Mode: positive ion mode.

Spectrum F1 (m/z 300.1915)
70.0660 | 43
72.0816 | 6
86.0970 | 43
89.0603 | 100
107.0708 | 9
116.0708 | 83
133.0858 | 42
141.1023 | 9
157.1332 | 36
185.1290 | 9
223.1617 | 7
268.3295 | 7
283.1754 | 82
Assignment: C14H26N3O4+; most likely C14H25N3O4 as [M+H]+. No structure assigned. Likely class: Carboxylic acids and derivatives. It comes off at 6.8 min.
Possible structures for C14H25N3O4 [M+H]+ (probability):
7% Ala-Ile-Pro, CCC(C)C(NC(=O)C(C)N)C(=O)N1CCCC1C(=O)O
7% Leu-Ala-Pro, CC(C)CC(N)C(=O)NC(C)C(=O)N1CCCC1C(=O)O
3% Ala-Leu-Pro, CC(C)CC(NC(=O)C(C)N)C(=O)N1CCCC1C(=O)O
3% Ile-Ala-Pro, CCC(C)C(N)C(=O)NC(C)C(=O)N1CCCC1C(=O)O
80% none of these
Peaks:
70.0660: C4H8N+
72.0816: C4H10N+
86.0970: C5H12N+
107.0708: C4H11O3+
116.0708: C5H10NO2+
141.1023: C7H13N2O+
157.1332: C8H17N2O+
185.1290: C9H17N2O2+

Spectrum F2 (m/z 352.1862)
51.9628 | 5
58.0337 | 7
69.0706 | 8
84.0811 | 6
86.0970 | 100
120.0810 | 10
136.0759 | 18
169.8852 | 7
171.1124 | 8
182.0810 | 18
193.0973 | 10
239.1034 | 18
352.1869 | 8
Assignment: C17H26N3O5+; most likely C17H25N3O5 as [M+H]+. No structure assigned. Likely class: Polypeptides. It comes off at 6.8 min.
Possible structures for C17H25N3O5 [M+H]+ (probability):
47% Ile-Gly-Tyr, CCC(C)C(N)C(=O)NCC(=O)NC(Cc1ccc(O)cc1)C(=O)O
5% Gly-Leu-Tyr, CC(C)CC(NC(=O)CN)C(=O)NC(Cc1ccc(O)cc1)C(=O)O
3% Leu-Gly-Tyr, CC(C)CC(N)C(=O)NCC(=O)NC(Cc1ccc(O)cc1)C(=O)O
45% none of these
Peaks:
69.0706: C5H9+
84.0811: C5H10N+
86.0970: C5H12N+
120.0810: C8H10N+
136.0759: C8H10NO+
171.1124: C8H15N2O2+
182.0810: C9H12NO3+
193.0973: C10H13N2O2+
239.1034: C11H15N2O4+
352.1869: C17H26N3O5+ precursor

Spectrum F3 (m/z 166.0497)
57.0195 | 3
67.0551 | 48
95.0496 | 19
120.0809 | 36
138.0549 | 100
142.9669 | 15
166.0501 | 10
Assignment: Ion formula C8H8NO3+; adduct and structure open. It comes off at 6.9 min.
Peaks:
67.0551: C5H7+
95.0496: C6H7O+
138.0549: C7H8NO2+
166.0501: C8H8NO3+ precursor

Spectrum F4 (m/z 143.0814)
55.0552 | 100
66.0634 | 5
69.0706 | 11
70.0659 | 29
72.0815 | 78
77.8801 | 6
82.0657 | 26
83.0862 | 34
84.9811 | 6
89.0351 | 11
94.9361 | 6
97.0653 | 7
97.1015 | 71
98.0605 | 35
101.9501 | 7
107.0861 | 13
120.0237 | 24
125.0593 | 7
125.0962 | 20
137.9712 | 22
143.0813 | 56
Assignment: Ion formula C6H11N2O2+; adduct and structure open. It comes off at 6.9 min.
Peaks:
55.0552: C4H7+
69.0706: C5H9+
70.0659: C4H8N+
72.0815: C4H10N+
82.0657: C5H8N+
89.0351: C2H5N2O2+
98.0605: C5H8NO+
143.0813: C6H11N2O2+ precursor

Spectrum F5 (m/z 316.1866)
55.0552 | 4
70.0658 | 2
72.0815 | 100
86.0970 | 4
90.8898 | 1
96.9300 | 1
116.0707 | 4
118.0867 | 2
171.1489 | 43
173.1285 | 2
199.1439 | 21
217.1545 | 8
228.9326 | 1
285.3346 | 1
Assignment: C14H26N3O5+; most likely C14H25N3O5 as [M+H]+. No structure assigned. It comes off at 6.9 min.
Peaks:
72.0815: C4H10N+
86.0970: C5H12N+
116.0707: C5H10NO2+
171.1489: C9H19N2O+
199.1439: C10H19N2O2+
217.1545: C10H21N2O3+

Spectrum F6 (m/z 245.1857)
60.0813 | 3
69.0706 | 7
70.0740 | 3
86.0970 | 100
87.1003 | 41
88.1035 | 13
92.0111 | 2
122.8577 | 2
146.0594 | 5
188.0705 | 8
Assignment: C12H25N2O3+; most likely C12H24N2O3 as [M+H]+. No structure assigned. Likely class: Carboxylic acids and derivatives. It comes off at 7.1 min.
Possible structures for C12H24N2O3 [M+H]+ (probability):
30% Leucylleucine, CC(C)CC(N)C(=O)NC(CC(C)C)C(=O)O
7% H-Leu-Ile-OH, CCC(C)C(NC(=O)C(N)CC(C)C)C(=O)O
63% none of these
Peaks:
69.0706: C5H9+
86.0970: C5H12N+

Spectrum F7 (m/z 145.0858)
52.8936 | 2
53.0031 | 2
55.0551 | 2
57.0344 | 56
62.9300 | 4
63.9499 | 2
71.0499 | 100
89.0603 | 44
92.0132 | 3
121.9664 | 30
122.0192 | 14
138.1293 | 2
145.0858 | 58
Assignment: Ion formula C7H13O3+; adduct and structure open. It comes off at 7.3 min.
Possible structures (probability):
30% 1-butyrylglycerol, CCCC(=O)OCC(O)CO as [M+H-H2O]+
5% [(2R)-oxiran-2-yl]methyl butanoate, CCCC(=O)OCC1CO1 as [M+H]+
65% none of these
Peaks:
57.0344: C3H5O+
71.0499: C4H7O+
89.0603: C4H9O2+
145.0858: C7H13O3+ precursor

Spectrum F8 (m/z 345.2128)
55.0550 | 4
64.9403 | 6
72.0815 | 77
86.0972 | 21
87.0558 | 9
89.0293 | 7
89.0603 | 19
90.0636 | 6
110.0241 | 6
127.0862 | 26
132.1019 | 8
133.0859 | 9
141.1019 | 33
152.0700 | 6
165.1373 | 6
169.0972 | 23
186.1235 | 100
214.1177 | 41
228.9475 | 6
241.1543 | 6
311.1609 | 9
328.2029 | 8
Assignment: C15H29N4O5+; most likely C15H28N4O5 as [M+H]+. No structure assigned. It comes off at 7.6 min.
Possible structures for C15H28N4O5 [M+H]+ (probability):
11% Asn-Val-Ile, CCC(C)C(NC(=O)C(NC(=O)C(N)CC(N)=O)C(C)C)C(=O)O
5% Asn-Val-Leu, CC(C)CC(NC(=O)C(NC(=O)C(N)CC(N)=O)C(C)C)C(=O)O
84% none of these
Peaks:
55.0550: C4H7+
72.0815: C4H10N+
86.0972: C5H12N+
87.0558: C3H7N2O+
89.0603: C4H9O2+
110.0241: C5H4NO2+
127.0862: C6H11N2O+
132.1019: C6H14NO2+
133.0859: C6H13O3+
141.1019: C7H13N2O+
169.0972: C8H13N2O2+
186.1235: C8H16N3O2+

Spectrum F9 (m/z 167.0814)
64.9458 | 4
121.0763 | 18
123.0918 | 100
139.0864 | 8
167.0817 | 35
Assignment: C8H11N2O2+; most likely C8H10N2O2 as [M+H]+. No structure assigned. Likely class: Diazines. It comes off at 8.0 min.
Peaks:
121.0763: C7H9N2+
123.0918: C7H11N2+
139.0864: C7H11N2O+
167.0817: C8H11N2O2+ precursor

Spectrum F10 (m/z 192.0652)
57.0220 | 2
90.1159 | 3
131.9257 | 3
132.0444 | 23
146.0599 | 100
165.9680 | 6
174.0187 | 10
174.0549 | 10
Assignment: C10H10NO3+; most likely C10H9NO3 as [M+H]+. No structure assigned. It comes off at 8.2 min.
Possible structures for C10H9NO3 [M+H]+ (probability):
26% (2-oxo-2,3-dihydro-1H-indol-3-yl)acetic acid, O=C(O)CC1C(O)=Nc2ccccc21
4% 5-hydroxyindole-3-acetic acid, O=C(O)Cc1c[nH]c2ccc(O)cc12
70% none of these
Peaks:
132.0444: C8H6NO+
146.0599: C9H8NO+
174.0549: C10H8NO2+

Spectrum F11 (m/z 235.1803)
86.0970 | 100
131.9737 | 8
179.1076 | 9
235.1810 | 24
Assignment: C14H23N2O+; most likely C14H22N2O as [M+H]+. No structure assigned. It comes off at 9.1 min.
Peaks:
86.0970: C5H12N+
235.1810: C14H23N2O+ precursor

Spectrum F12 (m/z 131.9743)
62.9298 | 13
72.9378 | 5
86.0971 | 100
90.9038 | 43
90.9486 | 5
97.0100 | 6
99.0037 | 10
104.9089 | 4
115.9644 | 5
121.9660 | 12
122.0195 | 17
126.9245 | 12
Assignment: No annotation. It comes off at 10.0 min.

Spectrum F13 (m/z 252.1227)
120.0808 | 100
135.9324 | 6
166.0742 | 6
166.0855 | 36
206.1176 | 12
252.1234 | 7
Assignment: C13H18NO4+; most likely C13H17NO4 as [M+H]+. No structure assigned. Likely class: Carboxylic acids and derivatives. It comes off at 10.6 min.
Peaks:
120.0808: C8H10N+
206.1176: C12H16NO2+
252.1234: C13H18NO4+ precursor

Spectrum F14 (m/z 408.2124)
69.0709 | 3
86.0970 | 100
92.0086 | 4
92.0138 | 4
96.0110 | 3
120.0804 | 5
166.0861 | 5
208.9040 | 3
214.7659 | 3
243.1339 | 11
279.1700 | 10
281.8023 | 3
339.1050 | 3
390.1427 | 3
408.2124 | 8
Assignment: C20H30N3O6+; most likely C20H29N3O6 as [M+H]+. No structure assigned. Likely class: Carboxylic acids and derivatives. It comes off at 11.7 min.
Possible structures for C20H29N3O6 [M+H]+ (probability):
20% CC(C)CC(NC(=O)CCC(N)C(=O)O)C(=O)NC(Cc1ccccc1)C(=O)O (in silico)
12% CCC(C)C(NC(=O)CCC(N)C(=O)O)C(=O)NC(Cc1ccccc1)C(=O)O
68% none of these
Peaks:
86.0970: C5H12N+
120.0804: C8H10N+
166.0861: C9H12NO2+
243.1339: C11H19N2O4+
408.2124: C20H30N3O6+ precursor

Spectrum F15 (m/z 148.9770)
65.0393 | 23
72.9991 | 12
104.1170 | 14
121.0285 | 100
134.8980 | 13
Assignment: Unknown. It comes off at 12.2 min.

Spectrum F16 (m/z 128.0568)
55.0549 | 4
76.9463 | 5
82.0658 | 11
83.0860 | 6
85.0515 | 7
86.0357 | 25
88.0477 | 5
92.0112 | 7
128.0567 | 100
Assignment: C3H6N5O+; most likely C3H5N5O as [M+H]+. No structure assigned. Likely class: Triazines. It comes off at 14.0 min.
Possible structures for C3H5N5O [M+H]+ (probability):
41% Ammeline, Nc1nc(N)nc(O)n1
59% none of these

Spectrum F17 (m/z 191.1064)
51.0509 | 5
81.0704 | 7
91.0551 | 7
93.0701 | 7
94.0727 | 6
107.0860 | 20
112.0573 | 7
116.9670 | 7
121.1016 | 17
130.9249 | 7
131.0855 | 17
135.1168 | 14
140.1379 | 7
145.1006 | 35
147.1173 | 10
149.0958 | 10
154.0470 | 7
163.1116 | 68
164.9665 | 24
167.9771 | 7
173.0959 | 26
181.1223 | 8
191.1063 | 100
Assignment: Ion formula C12H15O2+; adduct and structure open. It comes off at 14.6 min.
Peaks:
81.0704: C6H9+
91.0551: C7H7+
93.0701: C7H9+
107.0860: C8H11+
121.1016: C9H13+
131.0855: C10H11+
135.1168: C10H15+
147.1173: C11H15+
149.0958: C10H13O+
163.1116: C11H15O+
173.0959: C12H13O+
191.1063: C12H15O2+ precursor

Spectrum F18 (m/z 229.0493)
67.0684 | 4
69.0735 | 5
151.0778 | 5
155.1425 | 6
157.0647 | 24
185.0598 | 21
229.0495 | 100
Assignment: Ion formula C13H9O4+; adduct and structure open. It comes off at 15.1 min.
Possible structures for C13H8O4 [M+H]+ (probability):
11% Urolithin, O=c1oc2cc(O)ccc2c2ccc(O)cc12
89% none of these
Peaks:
157.0647: C11H9O+
185.0598: C12H9O2+
229.0495: C13H9O4+ precursor

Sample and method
Instrument: Q Exactive
Study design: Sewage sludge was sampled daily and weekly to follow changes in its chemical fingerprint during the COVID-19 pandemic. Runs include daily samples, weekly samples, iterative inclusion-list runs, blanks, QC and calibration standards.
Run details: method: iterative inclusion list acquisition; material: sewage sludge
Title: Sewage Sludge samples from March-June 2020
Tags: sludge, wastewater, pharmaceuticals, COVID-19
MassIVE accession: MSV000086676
